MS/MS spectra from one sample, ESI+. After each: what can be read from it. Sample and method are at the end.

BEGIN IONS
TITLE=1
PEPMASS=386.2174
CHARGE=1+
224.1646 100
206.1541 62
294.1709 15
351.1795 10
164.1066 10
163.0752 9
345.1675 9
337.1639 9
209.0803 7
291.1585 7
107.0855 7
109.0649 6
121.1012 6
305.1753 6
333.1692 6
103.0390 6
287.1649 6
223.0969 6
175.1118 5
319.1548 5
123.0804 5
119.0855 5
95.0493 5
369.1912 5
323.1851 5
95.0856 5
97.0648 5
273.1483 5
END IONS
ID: Composition C19H32NO7+; not identified further. It comes off at 7.8 min.
Annotated peaks: 369.1912 C19H29O7+ loss of NH3; 351.1795 C19H27O6+ loss of H2O + NH3; 337.1639 C18H25O6+ loss of CH7NO; 333.1692 C19H25O5+ loss of 2 H2O + NH3; 323.1851 C18H27O5+ loss of CH5NO2; 319.1548 C18H23O5+ loss of CH9NO2; 305.1753 C18H25O4+ loss of CH7NO3; 294.1709 C16H24NO4+ loss of C3H8O3; 291.1585 C17H23O4+ loss of C2H9NO3; 287.1649 C18H23O3+ loss of CH9NO4; 273.1483 C17H21O3+ loss of C2H11NO4; 224.1646 C13H22NO2+ loss of C6H10O5; 223.0969 C12H15O4+ loss of C7H17NO3; 209.0803 C11H13O4+ loss of C8H19NO3; 206.1541 C13H20NO+ loss of C6H12O6; 175.1118 C12H15O+; 164.1066 C10H14NO+; 163.0752 C10H11O2+; 121.1012 C9H13+; 119.0855 C9H11+; 109.0649 C7H9O+; 107.0855 C8H11+; 103.0390 C4H7O3+; 97.0648 C6H9O+; 95.0856 C7H11+; 95.0493 C6H7O+

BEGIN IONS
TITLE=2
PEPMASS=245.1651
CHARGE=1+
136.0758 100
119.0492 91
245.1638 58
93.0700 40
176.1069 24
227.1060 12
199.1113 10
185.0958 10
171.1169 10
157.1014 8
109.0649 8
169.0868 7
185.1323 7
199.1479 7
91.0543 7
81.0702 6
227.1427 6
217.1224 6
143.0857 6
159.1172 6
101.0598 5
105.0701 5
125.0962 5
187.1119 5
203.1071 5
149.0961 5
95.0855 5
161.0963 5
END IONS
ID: Composition C15H21N2O+; not identified further. It comes off at 8.0 min.
Annotated peaks: 245.1638 C15H21N2O+ (precursor); 199.1113 C14H15O+ loss of CH6N2; 187.1119 C13H15O+ loss of C2H6N2; 185.1323 C14H17+ loss of CH4N2O; 185.0958 C13H13O+ loss of C2H8N2; 176.1069 C11H14NO+ loss of C4H7N; 171.1169 C13H15+ loss of C2H6N2O; 161.0963 C11H13O+ loss of C4H8N2; 159.1172 C12H15+ loss of C3H6N2O; 157.1014 C12H13+ loss of C3H8N2O; 149.0961 C10H13O+ loss of C5H8N2; 143.0857 C11H11+ loss of C4H10N2O; 136.0758 C8H10NO+ loss of C7H11N; 125.0962 C8H13O+ loss of C7H8N2; 119.0492 C8H7O+ loss of C7H14N2; 109.0649 C7H9O+ loss of C8H12N2; 105.0701 C8H9+ loss of C7H12N2O; 95.0855 C7H11+ loss of C8H10N2O; 93.0700 C7H9+ loss of C8H12N2O; 91.0543 C7H7+ loss of C8H14N2O; 81.0702 C6H9+ loss of C9H12N2O

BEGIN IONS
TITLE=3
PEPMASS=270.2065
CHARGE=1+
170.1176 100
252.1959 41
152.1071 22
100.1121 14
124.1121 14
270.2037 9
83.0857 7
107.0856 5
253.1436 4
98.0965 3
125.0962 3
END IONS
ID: C15H28NO3+; most likely C15H27NO3 as [M+H]+. No structure assigned. It comes off at 7.5 min.
Annotated peaks: 270.2037 C15H28NO3+ (precursor); 252.1959 C15H26NO2+ loss of H2O; 170.1176 C9H16NO2+ loss of C6H12O; 152.1071 C9H14NO+ loss of C6H14O2; 124.1121 C8H14N+ loss of C7H14O3; 107.0856 C8H11+ loss of C7H17NO3; 100.1121 C6H14N+ loss of C9H14O3; 83.0857 C6H11+ loss of C9H17NO3

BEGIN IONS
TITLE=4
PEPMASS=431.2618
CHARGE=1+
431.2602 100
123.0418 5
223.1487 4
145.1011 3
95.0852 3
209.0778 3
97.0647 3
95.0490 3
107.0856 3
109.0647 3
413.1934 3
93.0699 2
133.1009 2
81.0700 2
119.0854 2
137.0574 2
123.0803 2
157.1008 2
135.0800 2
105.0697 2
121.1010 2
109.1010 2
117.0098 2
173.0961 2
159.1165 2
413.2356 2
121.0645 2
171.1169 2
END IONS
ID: C20H40NaO8+; most likely C20H40O8 as [M+Na]+. No structure assigned. Another ion of the same compound would help confirm this. It comes off at 8.3 min.
Annotated peaks: 431.2602 C20H40NaO8+ (precursor); 223.1487 C17H19+; 173.0961 C12H13O+; 171.1169 C13H15+; 159.1165 C12H15+; 157.1008 C12H13+; 145.1011 C11H13+; 137.0574 C6H10NaO2+; 135.0800 C9H11O+; 133.1009 C10H13+; 123.0418 C5H8NaO2+; 121.1010 C9H13+; 121.0645 C8H9O+; 119.0854 C9H11+; 109.1010 C8H13+; 109.0647 C7H9O+; 107.0856 C8H11+; 105.0697 C8H9+; 97.0647 C6H9O+; 95.0852 C7H11+; 95.0490 C6H7O+; 93.0699 C7H9+; 81.0700 C6H9+

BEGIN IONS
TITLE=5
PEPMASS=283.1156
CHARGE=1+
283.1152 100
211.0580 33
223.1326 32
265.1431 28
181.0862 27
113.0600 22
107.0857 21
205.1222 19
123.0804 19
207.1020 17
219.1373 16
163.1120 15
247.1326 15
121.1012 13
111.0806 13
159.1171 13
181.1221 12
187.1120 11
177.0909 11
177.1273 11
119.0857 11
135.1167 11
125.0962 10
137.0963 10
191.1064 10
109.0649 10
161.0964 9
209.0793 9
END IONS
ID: C12H20NaO6+; most likely C12H20O6 as [M+Na]+. No structure assigned. It comes off at 6.9 min.
Annotated peaks: 283.1152 C12H20NaO6+ (precursor); 211.0580 C8H12NaO5+ loss of C4H8O; 209.0793 C9H14NaO4+ loss of C3H6O2; 207.1020 C12H15O3+ loss of H5NaO3; 191.1064 C12H15O2+ loss of H5NaO4; 181.1221 C11H17O2+ loss of CH3NaO4; 181.0862 C10H13O3+ loss of C2H7NaO3; 177.0909 C11H13O2+ loss of CH7NaO4; 163.1120 C11H15O+ loss of CH5NaO5; 161.0964 C11H13O+ loss of CH7NaO5; 137.0963 C9H13O+ loss of C3H7NaO5; 135.1167 C10H15+ loss of C2H5NaO6; 125.0962 C8H13O+ loss of C4H7NaO5; 121.1012 C9H13+ loss of C3H7NaO6; 119.0857 C9H11+ loss of C3H9NaO6; 113.0600 C6H9O2+ loss of C6H11NaO4; 111.0806 C7H11O+ loss of C5H9NaO5; 109.0649 C7H9O+ loss of C5H11NaO5; 107.0857 C8H11+ loss of C4H9NaO6
Candidates for C12H20O6 [M+Na]+, with the chance of each: bis(1-methoxypropan-2-yl) (Z)-but-2-enedioate, COCC(C)OC(=O)C=CC(=O)OC(C)COC 9%; bis(1-hydroxybutyl) (Z)-but-2-enedioate, CCCC(O)OC(=O)C=CC(=O)OC(O)CCC 4%; not listed 87%

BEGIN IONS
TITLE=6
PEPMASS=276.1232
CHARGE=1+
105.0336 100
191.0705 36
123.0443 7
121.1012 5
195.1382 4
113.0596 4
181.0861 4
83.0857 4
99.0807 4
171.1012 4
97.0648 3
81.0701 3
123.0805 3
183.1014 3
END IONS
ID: Composition C15H18NO4+; not identified further. It comes off at 8.5 min.
Annotated peaks: 191.0705 C11H11O3+ loss of C4H7NO; 123.0443 C7H7O2+ loss of C8H11NO2; 121.1012 C9H13+ loss of C6H5NO4; 105.0336 C7H5O+ loss of C8H13NO3

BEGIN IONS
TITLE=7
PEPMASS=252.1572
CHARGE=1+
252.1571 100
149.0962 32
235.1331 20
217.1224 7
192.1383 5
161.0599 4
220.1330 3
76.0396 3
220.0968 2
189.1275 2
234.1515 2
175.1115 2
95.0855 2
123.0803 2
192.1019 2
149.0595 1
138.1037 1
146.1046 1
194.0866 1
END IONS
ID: C12H23NNaO3+; most likely C12H23NO3 as [M+Na]+. No structure assigned. Another ion of the same compound would help confirm this. It comes off at 7.5 min.
Annotated peaks: 252.1571 C12H23NNaO3+ (precursor); 192.1383 C12H18NO+ loss of H5NaO2; 175.1115 C12H15O+ loss of H8NNaO2; 149.0962 C10H13O+ loss of C2H10NNaO2; 95.0855 C7H11+ loss of C5H12NNaO3; 76.0396 C2H6NO2+ loss of C10H17NaO

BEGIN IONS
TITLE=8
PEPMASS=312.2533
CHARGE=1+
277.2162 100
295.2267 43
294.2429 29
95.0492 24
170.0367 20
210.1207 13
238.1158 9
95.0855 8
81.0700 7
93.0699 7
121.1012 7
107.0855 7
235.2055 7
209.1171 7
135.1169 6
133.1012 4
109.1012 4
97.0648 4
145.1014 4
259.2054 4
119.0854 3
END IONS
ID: Composition C18H34NO3+; not identified further. It comes off at 9.2 min.
Annotated peaks: 295.2267 C18H31O3+ loss of NH3; 294.2429 C18H32NO2+ loss of H2O; 277.2162 C18H29O2+ loss of H2O + NH3; 235.2055 C16H27O+ loss of C2H7NO2; 135.1169 C10H15+ loss of C8H19NO3; 133.1012 C10H13+ loss of C8H21NO3; 121.1012 C9H13+ loss of C9H21NO3; 109.1012 C8H13+; 107.0855 C8H11+; 97.0648 C6H9O+; 95.0855 C7H11+; 95.0492 C6H7O+; 93.0699 C7H9+; 81.0700 C6H9+

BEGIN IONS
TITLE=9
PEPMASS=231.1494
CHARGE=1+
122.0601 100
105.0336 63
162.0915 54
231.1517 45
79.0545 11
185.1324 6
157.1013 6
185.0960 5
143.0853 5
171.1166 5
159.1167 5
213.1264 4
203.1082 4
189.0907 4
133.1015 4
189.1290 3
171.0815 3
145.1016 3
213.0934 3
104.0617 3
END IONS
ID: C14H19N2O+; most likely C14H18N2O as [M+H]+. No structure assigned. It comes off at 7.7 min.
Annotated peaks: 231.1517 C14H19N2O+ (precursor); 185.0960 C13H13O+ loss of CH6N2; 171.1166 C13H15+ loss of CH4N2O; 162.0915 C10H12NO+ loss of C4H7N; 159.1167 C12H15+ loss of C2H4N2O; 157.1013 C12H13+ loss of C2H6N2O; 143.0853 C11H11+ loss of C3H8N2O; 122.0601 C7H8NO+ loss of C7H11N; 105.0336 C7H5O+ loss of C7H14N2; 79.0545 C6H7+ loss of C8H12N2O

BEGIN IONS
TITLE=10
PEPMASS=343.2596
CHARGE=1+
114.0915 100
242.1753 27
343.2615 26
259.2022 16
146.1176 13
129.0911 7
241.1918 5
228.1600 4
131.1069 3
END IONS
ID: C18H35N2O4+; most likely C18H34N2O4 as [M+H]+. No structure assigned. It comes off at 6.8 min.
Annotated peaks: 343.2615 C18H35N2O4+ (precursor); 259.2022 C13H27N2O3+ loss of C5H8O; 242.1753 C13H24NO3+ loss of C5H11NO; 241.1918 C13H25N2O2+ loss of C5H10O2; 228.1600 C12H22NO3+ loss of C6H13NO; 146.1176 C7H16NO2+ loss of C11H19NO2; 129.0911 C7H13O2+; 114.0915 C6H12NO+

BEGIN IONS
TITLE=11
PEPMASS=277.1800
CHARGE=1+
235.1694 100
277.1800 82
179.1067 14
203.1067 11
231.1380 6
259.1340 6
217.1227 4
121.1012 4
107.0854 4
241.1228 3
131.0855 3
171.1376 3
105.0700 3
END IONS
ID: Composition C17H25O3+; not identified further. It comes off at 9.1 min.
Annotated peaks: 277.1800 C17H25O3+ (precursor); 235.1694 C15H23O2+ loss of C2H2O; 231.1380 C15H19O2+ loss of C2H6O; 217.1227 C14H17O2+ loss of C3H8O; 203.1067 C13H15O2+ loss of C4H10O; 179.1067 C11H15O2+ loss of C6H10O

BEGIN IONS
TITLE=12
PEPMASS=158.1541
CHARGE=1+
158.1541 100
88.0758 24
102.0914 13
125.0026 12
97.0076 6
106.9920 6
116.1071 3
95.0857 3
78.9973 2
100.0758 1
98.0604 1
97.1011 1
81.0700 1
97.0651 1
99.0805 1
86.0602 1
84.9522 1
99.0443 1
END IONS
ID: C9H20NO+; most likely C9H19NO as [M+H]+. No structure assigned. It comes off at 8.0 min.
Annotated peaks: 158.1541 C9H20NO+ (precursor); 116.1071 C6H14NO+ loss of C3H6; 102.0914 C5H12NO+ loss of C4H8; 100.0758 C5H10NO+ loss of C4H10; 97.1011 C7H13+ loss of C2H7NO; 95.0857 C7H11+ loss of C2H9NO; 88.0758 C4H10NO+ loss of C5H10
Candidates for C9H19NO [M+H]+, with the chance of each: Nonanamide, CCCCCCCCC(N)=O 30%; not listed 70%

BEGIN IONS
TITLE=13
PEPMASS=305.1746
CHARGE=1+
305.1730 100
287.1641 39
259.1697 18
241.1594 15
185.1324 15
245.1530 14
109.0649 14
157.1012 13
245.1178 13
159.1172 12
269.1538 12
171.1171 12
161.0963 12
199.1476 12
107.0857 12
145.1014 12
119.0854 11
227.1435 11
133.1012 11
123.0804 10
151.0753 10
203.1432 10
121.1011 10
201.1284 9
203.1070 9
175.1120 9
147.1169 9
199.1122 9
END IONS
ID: Unknown. It comes off at 8.2 min.

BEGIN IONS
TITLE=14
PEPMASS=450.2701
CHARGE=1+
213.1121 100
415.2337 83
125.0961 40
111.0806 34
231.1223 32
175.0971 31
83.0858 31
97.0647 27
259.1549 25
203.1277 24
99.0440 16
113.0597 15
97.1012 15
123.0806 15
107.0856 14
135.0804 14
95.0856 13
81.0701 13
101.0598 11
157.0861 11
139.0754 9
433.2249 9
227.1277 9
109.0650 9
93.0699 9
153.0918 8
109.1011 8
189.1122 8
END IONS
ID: C21H40NO9+; most likely C21H36O9 as [M+NH4]+. No structure assigned. It comes off at 8.9 min.
Annotated peaks: 415.2337 C21H35O8+ loss of H2O + NH3; 259.1549 C13H23O5+ loss of C8H17NO4; 231.1223 C11H19O5+; 227.1277 C12H19O4+; 213.1121 C11H17O4+; 203.1277 C10H19O4+; 189.1122 C9H17O4+; 175.0971 C8H15O4+; 157.0861 C8H13O3+; 153.0918 C9H13O2+; 139.0754 C8H11O2+; 135.0804 C9H11O+; 125.0961 C8H13O+; 113.0597 C6H9O2+; 111.0806 C7H11O+; 109.1011 C8H13+; 109.0650 C7H9O+; 107.0856 C8H11+; 101.0598 C5H9O2+; 99.0440 C5H7O2+; 97.1012 C7H13+; 97.0647 C6H9O+; 95.0856 C7H11+; 93.0699 C7H9+; 83.0858 C6H11+; 81.0701 C6H9+

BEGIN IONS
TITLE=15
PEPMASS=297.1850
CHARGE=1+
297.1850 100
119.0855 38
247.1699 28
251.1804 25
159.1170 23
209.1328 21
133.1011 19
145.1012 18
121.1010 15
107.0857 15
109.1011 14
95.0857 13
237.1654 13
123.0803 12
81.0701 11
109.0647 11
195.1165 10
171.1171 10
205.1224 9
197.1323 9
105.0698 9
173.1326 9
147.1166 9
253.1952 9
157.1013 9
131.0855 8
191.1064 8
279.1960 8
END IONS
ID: Composition C20H25O2+; not identified further. It comes off at 9.2 min.
Annotated peaks: 297.1850 C20H25O2+ (precursor); 253.1952 C19H25+ loss of CO2; 251.1804 C19H23+ loss of CH2O2; 247.1699 C16H23O2+ loss of C4H2; 209.1328 C16H17+ loss of C4H8O2; 205.1224 C13H17O2+ loss of C7H8; 197.1323 C15H17+ loss of C5H8O2; 195.1165 C15H15+ loss of C5H10O2; 191.1064 C12H15O2+ loss of C8H10; 173.1326 C13H17+ loss of C7H8O2; 171.1171 C13H15+ loss of C7H10O2; 159.1170 C12H15+ loss of C8H10O2; 157.1013 C12H13+ loss of C8H12O2; 147.1166 C11H15+ loss of C9H10O2; 145.1012 C11H13+ loss of C9H12O2; 133.1011 C10H13+ loss of C10H12O2; 131.0855 C10H11+ loss of C10H14O2; 121.1010 C9H13+ loss of C11H12O2; 119.0855 C9H11+ loss of C11H14O2; 109.1011 C8H13+ loss of C12H12O2; 109.0647 C7H9O+ loss of C13H16O; 107.0857 C8H11+ loss of C12H14O2; 105.0698 C8H9+ loss of C12H16O2; 95.0857 C7H11+; 81.0701 C6H9+

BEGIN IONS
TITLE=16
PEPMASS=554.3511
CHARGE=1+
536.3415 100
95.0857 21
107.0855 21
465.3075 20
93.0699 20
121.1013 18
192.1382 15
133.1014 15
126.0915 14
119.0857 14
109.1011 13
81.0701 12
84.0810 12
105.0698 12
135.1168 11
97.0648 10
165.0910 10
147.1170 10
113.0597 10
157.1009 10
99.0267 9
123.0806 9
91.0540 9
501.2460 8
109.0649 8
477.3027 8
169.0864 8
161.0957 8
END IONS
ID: Tentative composition C30H52NO6S+. It comes off at 7.8 min.
Annotated peaks: 536.3415 C30H50NO5S+ loss of H2O; 477.3027 C28H45O4S+ loss of C2H7NO2; 192.1382 C12H18NO+; 169.0864 C9H13O3+; 165.0910 C10H13O2+; 161.0957 C11H13O+; 157.1009 C12H13+; 147.1170 C11H15+; 135.1168 C10H15+; 133.1014 C10H13+; 126.0915 C7H12NO+; 121.1013 C9H13+; 119.0857 C9H11+; 113.0597 C6H9O2+; 109.1011 C8H13+; 109.0649 C7H9O+; 107.0855 C8H11+; 105.0698 C8H9+; 99.0267 C5H7S+; 97.0648 C6H9O+; 95.0857 C7H11+; 93.0699 C7H9+; 91.0540 C7H7+; 84.0810 C5H10N+; 81.0701 C6H9+

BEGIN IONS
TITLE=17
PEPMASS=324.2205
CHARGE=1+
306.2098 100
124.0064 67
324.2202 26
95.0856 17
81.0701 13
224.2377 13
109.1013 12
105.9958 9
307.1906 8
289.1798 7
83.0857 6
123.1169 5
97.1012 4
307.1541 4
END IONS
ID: C15H34NO4S+; most likely C15H33NO4S as [M+H]+. No structure assigned. It comes off at 8.9 min.
Annotated peaks: 324.2202 C15H34NO4S+ (precursor); 306.2098 C15H32NO3S+ loss of H2O; 224.2377 C15H30N+ loss of H4O4S; 124.0064 C2H6NO3S+; 123.1169 C9H15+; 109.1013 C8H13+; 105.9958 C2H4NO2S+; 97.1012 C7H13+; 95.0856 C7H11+; 83.0857 C6H11+; 81.0701 C6H9+
Candidates for C15H33NO4S [M+H]+, with the chance of each: CCCCCCCCCCCCC(O)C(N)CS(=O)(=O)O (in silico) 13%; CC(C)CCCCCCCCCC(O)C(N)CS(=O)(=O)O (in silico) 3%; not listed 84%

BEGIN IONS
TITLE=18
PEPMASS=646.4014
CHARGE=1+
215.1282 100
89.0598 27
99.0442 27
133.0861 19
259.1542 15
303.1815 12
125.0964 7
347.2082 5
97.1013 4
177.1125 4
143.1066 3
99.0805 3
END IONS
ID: C29H60NO14+; most likely C29H56O14 as [M+NH4]+. No structure assigned. It comes off at 6.9 min.
Annotated peaks: 259.1542 C13H23O5+; 215.1282 C11H19O4+; 133.0861 C6H13O3+; 125.0964 C8H13O+; 99.0442 C5H7O2+; 89.0598 C4H9O2+
Candidates for C29H56O14 [M+NH4]+, with the chance of each: O=C(O)CCCCCCCC(=O)OCCOCCOCCOCCOCCOCCOCCOCCOCCOCCO (in silico) 16%; not listed 84%

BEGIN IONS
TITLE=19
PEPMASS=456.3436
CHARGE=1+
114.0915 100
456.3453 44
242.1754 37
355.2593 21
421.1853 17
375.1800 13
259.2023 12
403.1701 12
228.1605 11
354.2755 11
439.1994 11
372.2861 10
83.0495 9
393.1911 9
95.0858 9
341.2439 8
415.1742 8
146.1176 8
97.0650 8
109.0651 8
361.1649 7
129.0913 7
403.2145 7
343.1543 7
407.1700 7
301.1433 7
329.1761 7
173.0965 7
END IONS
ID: C24H46N3O5+; most likely C24H45N3O5 as [M+H]+. No structure assigned. It comes off at 6.9 min.
Annotated peaks: 456.3453 C24H46N3O5+ (precursor); 372.2861 C19H38N3O4+ loss of C5H8O; 355.2593 C19H35N2O4+ loss of C5H11NO; 354.2755 C19H36N3O3+ loss of C5H10O2; 341.2439 C18H33N2O4+ loss of C6H13NO; 259.2023 C13H27N2O3+ loss of C11H19NO2; 242.1754 C13H24NO3+; 228.1605 C12H22NO3+; 173.0965 C12H13O+; 146.1176 C7H16NO2+; 129.0913 C7H13O2+; 114.0915 C6H12NO+; 109.0651 C7H9O+; 97.0650 C6H9O+; 95.0858 C7H11+; 83.0495 C5H7O+

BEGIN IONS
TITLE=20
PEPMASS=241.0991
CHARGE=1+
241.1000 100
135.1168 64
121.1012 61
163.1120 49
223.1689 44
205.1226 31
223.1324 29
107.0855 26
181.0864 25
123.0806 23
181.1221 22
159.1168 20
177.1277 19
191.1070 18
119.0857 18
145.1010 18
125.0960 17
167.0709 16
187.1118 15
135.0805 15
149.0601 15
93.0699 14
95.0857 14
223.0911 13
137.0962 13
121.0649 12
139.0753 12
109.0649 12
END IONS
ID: Composition C13H18ClO2+; not identified further. It comes off at 8.2 min.
Annotated peaks: 241.1000 C13H18ClO2+ (precursor); 205.1226 C13H17O2+ loss of HCl; 191.1070 C12H15O2+ loss of CH3Cl; 187.1118 C13H15O+ loss of H3ClO; 181.1221 C11H17O2+ loss of C2HCl; 177.1277 C12H17O+ loss of CHClO; 163.1120 C11H15O+ loss of C2H3ClO; 159.1168 C12H15+ loss of CH3ClO2; 149.0601 C9H9O2+ loss of C4H9Cl; 145.1010 C11H13+ loss of C2H5ClO2; 139.0753 C8H11O2+ loss of C5H7Cl; 137.0962 C9H13O+ loss of C4H5ClO; 135.1168 C10H15+ loss of C3H3ClO2; 135.0805 C9H11O+ loss of C4H7ClO; 125.0960 C8H13O+ loss of C5H5ClO; 121.1012 C9H13+ loss of C4H5ClO2; 121.0649 C8H9O+ loss of C5H9ClO; 119.0857 C9H11+ loss of C4H7ClO2; 109.0649 C7H9O+ loss of C6H9ClO; 107.0855 C8H11+ loss of C5H7ClO2; 95.0857 C7H11+ loss of C6H7ClO2; 93.0699 C7H9+ loss of C6H9ClO2

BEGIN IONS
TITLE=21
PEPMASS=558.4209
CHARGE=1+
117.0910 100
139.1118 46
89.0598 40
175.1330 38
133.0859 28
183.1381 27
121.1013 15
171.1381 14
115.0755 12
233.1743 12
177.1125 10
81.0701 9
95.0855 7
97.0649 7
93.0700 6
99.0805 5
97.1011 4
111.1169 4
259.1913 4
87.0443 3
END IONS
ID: C27H60NO10+; most likely C27H56O10 as [M+NH4]+. No structure assigned. Likely class: Organooxygen compounds. It comes off at 8.4 min.
Annotated peaks: 233.1743 C12H25O4+; 183.1381 C11H19O2+; 177.1125 C8H17O4+; 175.1330 C9H19O3+; 171.1381 C10H19O2+; 139.1118 C9H15O+; 133.0859 C6H13O3+; 121.1013 C9H13+; 117.0910 C6H13O2+; 115.0755 C6H11O2+; 99.0805 C6H11O+; 97.1011 C7H13+; 97.0649 C6H9O+; 95.0855 C7H11+; 93.0700 C7H9+; 89.0598 C4H9O2+; 81.0701 C6H9+

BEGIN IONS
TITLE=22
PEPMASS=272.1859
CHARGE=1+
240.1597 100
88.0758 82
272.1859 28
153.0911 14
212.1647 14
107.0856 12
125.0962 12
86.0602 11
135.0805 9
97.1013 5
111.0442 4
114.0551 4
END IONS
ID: Composition C14H26NO4+; not identified further. It comes off at 7.0 min.
Annotated peaks: 272.1859 C14H26NO4+ (precursor); 240.1597 C13H22NO3+ loss of CH4O; 212.1647 C12H22NO2+ loss of C2H4O2; 153.0911 C9H13O2+ loss of C5H13NO2; 135.0805 C9H11O+ loss of C5H15NO3; 125.0962 C8H13O+ loss of C6H13NO3; 111.0442 C6H7O2+ loss of C8H19NO2; 107.0856 C8H11+ loss of C6H15NO4; 97.1013 C7H13+ loss of C7H13NO4; 88.0758 C4H10NO+ loss of C10H16O3; 86.0602 C4H8NO+ loss of C10H18O3

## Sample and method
Source given for the study: environmental samples
Mass spectrometer: Q Exactive
Study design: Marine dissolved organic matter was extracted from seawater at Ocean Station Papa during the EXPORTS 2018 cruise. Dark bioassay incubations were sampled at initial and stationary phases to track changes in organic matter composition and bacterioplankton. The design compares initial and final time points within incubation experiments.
This injection: extract: PPL solid-phase extraction, methanol eluate; time: initial; setting: dark incubation experiment; material: seawater dissolved organic matter extract
Dataset: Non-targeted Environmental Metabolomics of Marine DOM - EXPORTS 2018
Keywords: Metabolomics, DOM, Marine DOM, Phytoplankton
